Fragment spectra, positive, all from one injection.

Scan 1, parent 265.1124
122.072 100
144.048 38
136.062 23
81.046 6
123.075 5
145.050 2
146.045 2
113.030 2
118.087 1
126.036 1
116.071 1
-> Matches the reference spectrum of Thiamine. Formula C12H17N4OS, ion [M]+, structure Cc1ncc(C[n+]2csc(CCO)c2C)c(=N)[nH]1. Compound class: Organoheterocyclic compounds / Diazines. Observed at 18 s.
Peak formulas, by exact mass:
81.046 C4H5N2+
122.072 C6H8N3+ from *Cc1cnc(C)[nH]c1=N
144.048 C6H10NOS+

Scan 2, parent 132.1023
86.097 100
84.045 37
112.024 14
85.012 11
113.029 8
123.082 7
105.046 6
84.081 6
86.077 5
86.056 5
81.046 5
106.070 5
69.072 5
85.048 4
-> C6H14NO2+; most likely C6H13NO2 as [M+H]+. No structure assigned. Likely class: Carboxylic acids and derivatives. Observed at 23 s.
Peak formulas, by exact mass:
84.045 C4H6NO+ (C2H8O lost)
84.081 C5H10N+ (CH4O2 lost)
86.097 C5H12N+ (CH2O2 lost)
Ranked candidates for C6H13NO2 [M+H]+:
Leucine, CC(C)CC(N)C(=O)O (0.09)
Isoleucine, CCC(C)C(N)C(=O)O (0.03)
Norleucine, CCCCC(N)C(=O)O (0.03)
none of these (0.85)

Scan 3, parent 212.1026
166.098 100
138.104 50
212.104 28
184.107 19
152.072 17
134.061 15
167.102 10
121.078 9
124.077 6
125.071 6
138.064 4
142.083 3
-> C9H14N3O3+; most likely C9H13N3O3 as [M+H]+. No structure assigned. Observed at 26 s.
Peak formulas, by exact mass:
124.077 C7H10NO+ (C2H4N2O2 lost)
125.071 C6H9N2O+ (C3H5NO2 lost)
134.061 C8H8NO+ (CH6N2O2 lost)
152.072 C8H10NO2+ (CH4N2O lost)
166.098 C8H12N3O+ (CH2O2 lost)
212.104 C9H14N3O3+ precursor

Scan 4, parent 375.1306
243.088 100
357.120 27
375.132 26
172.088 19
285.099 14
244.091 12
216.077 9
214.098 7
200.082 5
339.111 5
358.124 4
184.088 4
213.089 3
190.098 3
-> C17H19N4O6+; most likely C17H18N4O6 as [M+H]+. No structure assigned. Observed at 202 s.
Peak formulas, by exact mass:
172.088 C10H10N3+
200.082 C11H10N3O+
214.098 C12H12N3O+
216.077 C11H10N3O2+
243.088 C12H11N4O2+
285.099 C14H13N4O3+ (C3H6O3 lost)
339.111 C17H15N4O4+ (2 H2O lost)
357.120 C17H17N4O5+ (H2O lost)
375.132 C17H19N4O6+ precursor
Ranked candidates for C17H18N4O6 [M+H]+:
Cc1cc2nc3c(=O)[nH]c(=O)nc-3n(CC(O)C(O)C(=O)CO)c2cc1C (0.27)
Cc1cc2nc3c(=O)[nH]c(=O)nc-3n(CC3OC(O)C(O)C3O)c2cc1C (0.06)
none of these (0.67)

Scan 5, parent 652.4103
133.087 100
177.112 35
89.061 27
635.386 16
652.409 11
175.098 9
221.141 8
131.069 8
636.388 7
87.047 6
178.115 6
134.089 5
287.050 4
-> Level 3: C28H58O15 | [M+NH4]+ | HO-PEG14-OH or isomer | OCCOCCOCCOCCOCCOCCOCCOCCOCCOCCOCCOCCOCCOCCO. Observed at 238 s.
Peak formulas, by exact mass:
89.061 C4H9O2+
133.087 C6H13O3+
177.112 C8H17O4+
635.386 C28H59O15+ (NH3 lost)
652.409 C28H62NO15+ precursor

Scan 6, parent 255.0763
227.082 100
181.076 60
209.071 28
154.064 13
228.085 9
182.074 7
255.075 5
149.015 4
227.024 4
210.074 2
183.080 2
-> C14H11N2O3+; most likely C14H10N2O3 as [M+H]+. No structure assigned. Observed at 303 s.
Peak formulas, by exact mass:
181.076 C12H9N2+ (C2H2O3 lost)
209.071 C13H9N2O+ (CH2O2 lost)
227.082 C13H11N2O2+ (CO lost)
255.075 C14H11N2O3+ precursor
Ranked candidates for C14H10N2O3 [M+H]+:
9H-Pyrido(3,4-b)indole-3-carboxylic acid, 1-acetyl-, CC(=O)c1nc(C(=O)O)cc2c1[nH]c1ccccc12 (0.15)
O=C(O)c1cc2c([nH]c3ccccc32)c(C=CO)n1 (in silico) (0.10)
none of these (0.75)

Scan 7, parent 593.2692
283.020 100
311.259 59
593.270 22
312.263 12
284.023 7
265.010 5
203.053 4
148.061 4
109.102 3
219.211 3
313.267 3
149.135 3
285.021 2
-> C25H47NaO12P+; most likely C25H47O12P as [M+Na]+. No structure assigned. Likely class: Glycerophospholipids. Observed at 375 s.
Peak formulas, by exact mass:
203.053 C6H12NaO6+
283.020 C6H13NaO9P+
311.259 C19H35O3+
593.270 C25H47NaO12P+ precursor

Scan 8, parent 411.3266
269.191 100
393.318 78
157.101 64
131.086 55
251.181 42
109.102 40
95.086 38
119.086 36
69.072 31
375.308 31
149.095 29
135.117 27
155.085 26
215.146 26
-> The ion is C28H43O2+. Observed at 401 s.
Peak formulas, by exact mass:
95.086 C7H11+
109.102 C8H13+
119.086 C9H11+
131.086 C10H11+
135.117 C10H15+
155.085 C12H11+
157.101 C12H13+
251.181 C19H23+
269.191 C19H25O+
375.308 C28H39+ (2 H2O lost)
393.318 C28H41O+ (H2O lost)

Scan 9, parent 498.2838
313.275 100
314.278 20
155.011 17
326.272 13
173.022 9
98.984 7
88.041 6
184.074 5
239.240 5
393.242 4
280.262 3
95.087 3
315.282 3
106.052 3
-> The ion is C22H45NO9P+. Likely class: Glycerophospholipids. Observed at 412 s.
Peak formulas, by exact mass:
88.041 C3H6NO2+
98.984 H4O4P+
155.011 C3H8O5P+
173.022 C3H10O6P+
184.074 C5H15NO4P+
313.275 C19H37O3+
393.242 C19H38O6P+

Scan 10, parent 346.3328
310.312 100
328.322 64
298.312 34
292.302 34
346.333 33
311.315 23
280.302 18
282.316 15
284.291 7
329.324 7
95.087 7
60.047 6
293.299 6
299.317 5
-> C20H44NO3+; most likely C20H43NO3 as [M+H]+. No structure assigned. Observed at 424 s.
Peak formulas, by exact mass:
95.087 C7H11+
280.302 C19H38N+ (CH6O3 lost)
282.316 C19H40N+ (CH2O2 + H2O lost)
292.302 C20H38N+ (3 H2O lost)
298.312 C19H40NO+ (CH4O2 lost)
310.312 C20H40NO+ (2 H2O lost)
328.322 C20H42NO2+ (H2O lost)
346.333 C20H44NO3+ precursor

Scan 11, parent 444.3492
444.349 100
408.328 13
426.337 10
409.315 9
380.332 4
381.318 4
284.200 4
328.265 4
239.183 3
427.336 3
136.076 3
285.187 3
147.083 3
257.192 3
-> The ion is C28H46NO3+. Observed at 427 s.
Peak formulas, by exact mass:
136.076 C8H10NO+
257.192 C18H25O+
285.187 C19H25O2+
328.265 C22H34NO+
380.332 C27H42N+ (CH2O2 + H2O lost)
381.318 C27H41O+ (CH5NO2 lost)
408.328 C28H42NO+ (2 H2O lost)
426.337 C28H44NO2+ (H2O lost)
444.349 C28H46NO3+ precursor

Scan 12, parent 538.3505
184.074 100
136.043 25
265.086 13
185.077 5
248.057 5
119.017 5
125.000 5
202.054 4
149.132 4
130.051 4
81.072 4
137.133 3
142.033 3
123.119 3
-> The ion is C26H53NO8P+. Likely class: Glycerophospholipids. Observed at 446 s.
Peak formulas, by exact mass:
125.000 C2H6O4P+
130.051 C5H8NO3+
149.132 C11H17+
184.074 C5H15NO4P+

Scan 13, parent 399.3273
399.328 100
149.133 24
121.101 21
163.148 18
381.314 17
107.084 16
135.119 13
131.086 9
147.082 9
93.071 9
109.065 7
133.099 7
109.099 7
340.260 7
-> The ion is C27H43O2+. Observed at 450 s.
Peak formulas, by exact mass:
93.071 C7H9+
109.065 C7H9O+
121.101 C9H13+
131.086 C10H11+
147.082 C10H11O+
149.133 C11H17+
163.148 C12H19+
399.328 C27H43O2+ precursor
Ranked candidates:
Calcitriol, C=C1C(=CC=C2CCCC3(C)C2CCC3C(C)CCCC(C)(C)O)CC(O)CC1O as [M+H-H2O]+ (0.11)
CC(C)C(C)C=CC(C)C1CCC2C(=CC=C3CC(O)CCC3=O)CCCC21C as [M+H]+ (0.07)
CC1=C(C=CC2=CCCC3(C)C2CCC3C(C)CCCC(C)C)CC(O)CC1=O as [M+H]+ (0.06)
C=C1CCC(O)C(O)C1=CC=C1CCCC2(C)C1CCC2C(C)CCCC(C)(C)O as [M+H-H2O]+ (0.05)
none of these (0.71)

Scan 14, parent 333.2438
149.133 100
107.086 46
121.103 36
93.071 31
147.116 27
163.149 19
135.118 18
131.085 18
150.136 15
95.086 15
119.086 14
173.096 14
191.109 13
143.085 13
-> The ion is C21H33O3+. Observed at 487 s.
Peak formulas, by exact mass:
93.071 C7H9+
95.086 C7H11+
107.086 C8H11+
119.086 C9H11+
131.085 C10H11+
135.118 C10H15+
147.116 C11H15+
149.133 C11H17+
163.149 C12H19+
173.096 C12H13O+
Ranked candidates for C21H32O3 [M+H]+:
Demethylincisterol A3, CC(C)C(C)C=CC(C)C1CCC2C3=CC(=O)OC3(O)CCC21C (0.32)
Fusariumin C, CCC(C)C(C)C=CC(C)C1CCC2=C(C(=O)O)C(=O)CCC21C (0.05)
none of these (0.63)

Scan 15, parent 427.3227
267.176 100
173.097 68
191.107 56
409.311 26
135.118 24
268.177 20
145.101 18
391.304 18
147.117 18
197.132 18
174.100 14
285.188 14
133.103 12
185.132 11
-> The ion is C28H43O3+. Likely class: Steroids and steroid derivatives. Observed at 496 s.
Peak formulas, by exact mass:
135.118 C10H15+
145.101 C11H13+
147.117 C11H15+
173.097 C12H13O+
191.107 C12H15O2+
267.176 C19H23O+
409.311 C28H41O2+ (H2O lost)

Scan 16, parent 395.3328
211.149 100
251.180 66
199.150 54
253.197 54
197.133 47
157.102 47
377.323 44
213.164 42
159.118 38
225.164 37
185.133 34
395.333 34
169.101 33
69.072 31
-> The ion is C28H43O+. Likely class: Steroids and steroid derivatives. Observed at 499 s.
Peak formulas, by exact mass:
157.102 C12H13+
159.118 C12H15+
169.101 C13H13+
185.133 C14H17+
197.133 C15H17+
199.150 C15H19+
211.149 C16H19+
213.164 C16H21+
225.164 C17H21+
251.180 C19H23+
253.197 C19H25+
377.323 C28H41+ (H2O lost)
395.333 C28H43O+ precursor
Ranked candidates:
Cerevisterol, CC(C)C(C)C=CC(C)C1CCC2C3=CC(O)C4(O)CC(O)CCC4(C)C3CCC21C as [M+H-2H2O]+ (0.16)
ergosta-5,7,22,24(28)-tetraen-3beta-ol, C=C(C=CC(C)C1CCC2C3=CC=C4CC(O)CCC4(C)C3CCC21C)C(C)C as [M+H]+ (0.14)
2beta,3beta,12alpha-trihydroxyergosta-7,22-diene, CC(C)C(C)C=CC(C)C1CCC2C3=CCC4CC(O)C(O)CC4(C)C3CC(O)C21C as [M+H-2H2O]+ (0.06)
none of these (0.64)

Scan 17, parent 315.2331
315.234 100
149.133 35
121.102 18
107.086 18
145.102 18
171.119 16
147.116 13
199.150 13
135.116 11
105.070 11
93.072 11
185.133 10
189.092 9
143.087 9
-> The ion is C21H31O2+. Observed at 508 s.
Peak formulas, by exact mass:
105.070 C8H9+
107.086 C8H11+
121.102 C9H13+
143.087 C11H11+
145.102 C11H13+
147.116 C11H15+
149.133 C11H17+
185.133 C14H17+
189.092 C12H13O2+
315.234 C21H31O2+ precursor

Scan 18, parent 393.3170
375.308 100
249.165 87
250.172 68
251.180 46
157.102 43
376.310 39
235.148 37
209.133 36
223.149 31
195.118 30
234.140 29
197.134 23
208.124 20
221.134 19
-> Ion formula probably C28H41O+. Observed at 519 s.
Peak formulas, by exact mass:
157.102 C12H13+
195.118 C15H15+
197.134 C15H17+
209.133 C16H17+
221.134 C17H17+
223.149 C17H19+
234.140 C18H18+•
235.148 C18H19+
249.165 C19H21+
250.172 C19H22+•
251.180 C19H23+
375.308 C28H39+ (H2O lost)

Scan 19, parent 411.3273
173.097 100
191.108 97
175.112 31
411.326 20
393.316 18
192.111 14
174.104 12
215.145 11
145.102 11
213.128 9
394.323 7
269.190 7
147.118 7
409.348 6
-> The ion is C28H43O2+. Observed at 538 s.
Peak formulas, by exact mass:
145.102 C11H13+
147.118 C11H15+
173.097 C12H13O+
174.104 C12H14O+•
175.112 C12H15O+
191.108 C12H15O2+
213.128 C15H17O+
269.190 C19H25O+
393.316 C28H41O+ (H2O lost)
411.326 C28H43O2+ precursor

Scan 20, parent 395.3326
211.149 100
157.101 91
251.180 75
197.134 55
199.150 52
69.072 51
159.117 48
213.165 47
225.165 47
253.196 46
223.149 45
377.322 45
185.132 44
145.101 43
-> The ion is C28H43O+. Likely class: Steroids and steroid derivatives. Observed at 559 s.
Peak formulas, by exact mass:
157.101 C12H13+
159.117 C12H15+
185.132 C14H17+
197.134 C15H17+
211.149 C16H19+
213.165 C16H21+
223.149 C17H19+
225.165 C17H21+
251.180 C19H23+
253.196 C19H25+
377.322 C28H41+ (H2O lost)
Ranked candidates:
Cerevisterol, CC(C)C(C)C=CC(C)C1CCC2C3=CC(O)C4(O)CC(O)CCC4(C)C3CCC21C as [M+H-2H2O]+ (0.18)
ergosta-5,7,22,24(28)-tetraen-3beta-ol, C=C(C=CC(C)C1CCC2C3=CC=C4CC(O)CCC4(C)C3CCC21C)C(C)C as [M+H]+ (0.14)
2beta,3beta,12alpha-trihydroxyergosta-7,22-diene, CC(C)C(C)C=CC(C)C1CCC2C3=CCC4CC(O)C(O)CC4(C)C3CC(O)C21C as [M+H-2H2O]+ (0.06)
none of these (0.62)

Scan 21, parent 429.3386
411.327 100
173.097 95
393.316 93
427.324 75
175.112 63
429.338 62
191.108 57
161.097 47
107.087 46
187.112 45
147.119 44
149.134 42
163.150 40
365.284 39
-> C28H45O3+; most likely C28H44O3 as [M+H]+. No structure assigned. Likely class: Steroids and steroid derivatives. Observed at 565 s.
Peak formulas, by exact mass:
107.087 C8H11+
149.134 C11H17+
161.097 C11H13O+
173.097 C12H13O+
175.112 C12H15O+
187.112 C13H15O+
191.108 C12H15O2+
365.284 C26H37O+ (C2H8O2 lost)
393.316 C28H41O+ (2 H2O lost)
411.327 C28H43O2+ (H2O lost)
429.338 C28H45O3+ precursor
Ranked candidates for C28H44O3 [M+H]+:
Ergosterol peroxide, CC(C)C(C)C=CC(C)C1CCC2C1(C)CCC1C23C=CC2(CC(O)CCC12C)OO3 (0.30)
CC(C)CC=CC(C)C1CCC2C1(C)CCC1C23C=CC2(CC(C)(O)CCC12C)OO3 (0.09)
CC(C)C(C)C=CC(C)C1CCC2(C)C1CCC1C3(C)CCC(O)CC34C=CC12OO4 (0.04)
none of these (0.57)

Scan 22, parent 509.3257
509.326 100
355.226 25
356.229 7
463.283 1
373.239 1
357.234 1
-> C30H46NaO5+; most likely C30H46O5 as [M+Na]+. No structure assigned. Likely class: Steroids and steroid derivatives. Observed at 565 s.
Peak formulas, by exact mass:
373.239 C23H33O4+
463.283 C28H40NaO4+ (C2H6O lost)
509.326 C30H46NaO5+ precursor

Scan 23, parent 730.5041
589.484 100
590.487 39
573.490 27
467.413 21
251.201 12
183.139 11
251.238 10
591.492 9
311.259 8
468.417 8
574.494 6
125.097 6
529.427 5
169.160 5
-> The ion is C39H73NO9P+. Likely class: Glycerophospholipids. Observed at 569 s.
Peak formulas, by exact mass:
125.097 C8H13O+
169.160 C11H21O+
183.139 C11H19O2+
251.201 C16H27O2+
251.238 C17H31O+
311.259 C19H35O3+
467.413 C29H55O4+
529.427 C34H57O4+
573.490 C37H65O4+
589.484 C37H65O5+

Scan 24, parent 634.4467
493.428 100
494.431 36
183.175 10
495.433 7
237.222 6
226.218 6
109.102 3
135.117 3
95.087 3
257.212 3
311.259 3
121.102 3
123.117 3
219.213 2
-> Fragments are those of a phosphatidylethanolamine. Mass fits PE 28:1, C33H64NO8P, as [M+H]+. Observed at 572 s.
Peak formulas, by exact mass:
183.175 C12H23O+
226.218 C14H28NO+
237.222 C16H29O+
493.428 C31H57O4+

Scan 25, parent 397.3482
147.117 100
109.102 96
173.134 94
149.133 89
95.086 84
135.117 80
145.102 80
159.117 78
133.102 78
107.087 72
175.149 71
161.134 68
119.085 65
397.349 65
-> The ion is C28H45O+. Likely class: Steroids and steroid derivatives. Observed at 577 s.
Peak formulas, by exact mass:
95.086 C7H11+
107.087 C8H11+
109.102 C8H13+
119.085 C9H11+
133.102 C10H13+
135.117 C10H15+
145.102 C11H13+
147.117 C11H15+
149.133 C11H17+
159.117 C12H15+
161.134 C12H17+
173.134 C13H17+
175.149 C13H19+
397.349 C28H45O+ precursor
Ranked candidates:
ergosta-5,7,24(28)-trien-3beta-ol, C=C(CCC(C)C1CCC2C3=CC=C4CC(O)CCC4(C)C3CCC21C)C(C)C as [M+H]+ (0.16)
Vitamin D2, C=C1CCC(O)CC1=CC=C1CCCC2(C)C1CCC2C(C)C=CC(C)C(C)C as [M+H]+ (0.04)
C=C1C(=CC=C2CCCC3(C)C2CCC3C(C)CCCC(C)(C)O)CC(C)CC1O as [M+H-H2O]+ (0.03)
none of these (0.77)

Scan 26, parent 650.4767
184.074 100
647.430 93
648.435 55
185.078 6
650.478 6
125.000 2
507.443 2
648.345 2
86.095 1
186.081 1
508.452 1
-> Fragments are those of a phosphatidylcholine. Mass fits PC 26:0, C34H68NO8P, as [M+H]+. Observed at 583 s.
Peak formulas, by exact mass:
184.074 C5H15NO4P+
650.478 C34H69NO8P+ precursor

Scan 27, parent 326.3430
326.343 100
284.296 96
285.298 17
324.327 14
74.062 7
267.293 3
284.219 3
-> C21H44NO+; most likely C21H43NO as [M+H]+. No structure assigned. Likely class: Fatty Acyls. Observed at 590 s.
Peak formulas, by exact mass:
284.296 C18H38NO+ (C3H6 lost)
326.343 C21H44NO+ precursor
Ranked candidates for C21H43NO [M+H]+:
N-propan-2-yloctadecanamide, CCCCCCCCCCCCCCCCCC(=O)NC(C)C (0.33)
16-methyl-N-propan-2-ylheptadecanamide, CC(C)CCCCCCCCCCCCCCC(=O)NC(C)C (0.03)
none of these (0.64)

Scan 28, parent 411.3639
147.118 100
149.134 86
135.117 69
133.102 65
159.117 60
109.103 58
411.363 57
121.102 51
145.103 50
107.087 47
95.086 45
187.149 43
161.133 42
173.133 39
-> Level 3: related to the [M+H-H2O]+ ion of 24(S)-hydroxycholesterol, CC(C)C(O)CCC(C)C1CCC2C3CC=C4CC(O)CCC4(C)C3CCC12C, with +C2H2 (+26.0157 Da). Ion formula C29H47O+. Reads as C2H2 more (two carbons and a double bond). The link is tentative. Observed at 592 s.
Peak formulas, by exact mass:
95.086 C7H11+
107.087 C8H11+
121.102 C9H13+
133.102 C10H13+
135.117 C10H15+
145.103 C11H13+
147.118 C11H15+
149.134 C11H17+
159.117 C12H15+
161.133 C12H17+
173.133 C13H17+
187.149 C14H19+
411.363 C29H47O+ precursor

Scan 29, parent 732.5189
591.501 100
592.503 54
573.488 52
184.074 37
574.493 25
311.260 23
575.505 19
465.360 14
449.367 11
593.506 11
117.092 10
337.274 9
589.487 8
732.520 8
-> The ion is C39H75NO9P+. Likely class: Glycerophospholipids. Observed at 594 s.
Peak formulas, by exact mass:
117.092 C6H13O2+
184.074 C5H15NO4P+
311.260 C19H35O3+
337.274 C21H37O3+
465.360 C28H49O5+
573.488 C37H65O4+
575.505 C37H67O4+
589.487 C37H65O5+
591.501 C37H67O5+
732.520 C39H75NO9P+ precursor

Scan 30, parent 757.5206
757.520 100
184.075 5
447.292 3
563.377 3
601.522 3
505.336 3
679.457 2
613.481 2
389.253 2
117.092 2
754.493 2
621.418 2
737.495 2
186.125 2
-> No confident match or formula. Observed at 594 s.

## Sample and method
Source given for the study: food metagenome
Mass spectrometer: maXis
Preparation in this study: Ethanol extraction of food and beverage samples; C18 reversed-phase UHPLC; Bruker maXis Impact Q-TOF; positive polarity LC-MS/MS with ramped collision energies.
Material: food and beverage
Method: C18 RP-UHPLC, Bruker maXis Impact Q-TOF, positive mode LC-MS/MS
Extract: ethanol
Title: Global Foodomics dataset 3500
